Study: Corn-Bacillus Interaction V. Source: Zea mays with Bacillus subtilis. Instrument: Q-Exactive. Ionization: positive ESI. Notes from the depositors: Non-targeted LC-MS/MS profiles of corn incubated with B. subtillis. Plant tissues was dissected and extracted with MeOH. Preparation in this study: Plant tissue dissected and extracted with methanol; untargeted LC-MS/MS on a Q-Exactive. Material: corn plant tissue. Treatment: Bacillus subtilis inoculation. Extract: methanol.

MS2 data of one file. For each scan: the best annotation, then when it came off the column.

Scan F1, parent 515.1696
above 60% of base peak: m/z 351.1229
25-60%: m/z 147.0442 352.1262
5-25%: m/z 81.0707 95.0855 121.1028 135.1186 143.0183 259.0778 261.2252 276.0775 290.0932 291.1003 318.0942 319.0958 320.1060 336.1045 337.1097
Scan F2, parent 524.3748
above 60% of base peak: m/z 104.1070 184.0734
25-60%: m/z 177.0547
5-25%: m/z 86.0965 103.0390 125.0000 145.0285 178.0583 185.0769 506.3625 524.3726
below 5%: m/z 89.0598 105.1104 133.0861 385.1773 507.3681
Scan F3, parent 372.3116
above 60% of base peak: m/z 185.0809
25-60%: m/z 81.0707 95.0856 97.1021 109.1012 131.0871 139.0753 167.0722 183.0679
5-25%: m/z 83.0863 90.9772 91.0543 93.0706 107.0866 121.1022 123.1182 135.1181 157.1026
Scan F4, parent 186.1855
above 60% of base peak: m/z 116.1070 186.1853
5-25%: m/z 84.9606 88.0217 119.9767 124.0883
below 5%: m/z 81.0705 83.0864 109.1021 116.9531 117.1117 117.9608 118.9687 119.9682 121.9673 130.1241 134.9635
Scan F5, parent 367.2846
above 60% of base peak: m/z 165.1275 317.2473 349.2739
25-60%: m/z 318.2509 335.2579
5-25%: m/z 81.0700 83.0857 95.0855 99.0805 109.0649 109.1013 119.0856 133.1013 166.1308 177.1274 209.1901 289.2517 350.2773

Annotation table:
F1 (515.1696): Peaks explained: 351.1229 C21H19O5+, 147.0442 C9H7O2+. Ion formula C30H27O8+; adduct and structure open. Elutes at 286 s.
F2 (524.3748): Tentative: LPC 18:0 (C26H54NO7P, [M+H]+). Branching and the place of the chain on the backbone are not determined. Class: lysophosphatidylcholine. Elutes at 325 s.
F3 (372.3116): Fragment formulas: 185.0809 C9H13O4+, 95.0856 C7H11+. Ion formula C21H42NO4+; adduct and structure open. Elutes at 314 s.
F4 (186.1855): C11H24NO+; most likely C11H23NO as [M+H]+. No structure assigned. Elutes at 292 s.
Candidates for C11H23NO [M+H]+, with the chance of each: N-pentylhexanamide, CCCCCNC(=O)CCCCC 11% | N-[(2S)-2-methylbutyl]hexanamide, CCCCCC(=O)NCC(C)CC 10% | CCC(C)CNC(=O)C(C)C(C)C (in silico) 8% | 3-methyl-N-(2-methylbutyl)pentanamide, CCC(C)CNC(=O)CC(C)CC 7% | not listed 64%
F5 (367.2846): Ion formula C22H39O4+; adduct and structure open. Elutes at 336 s.
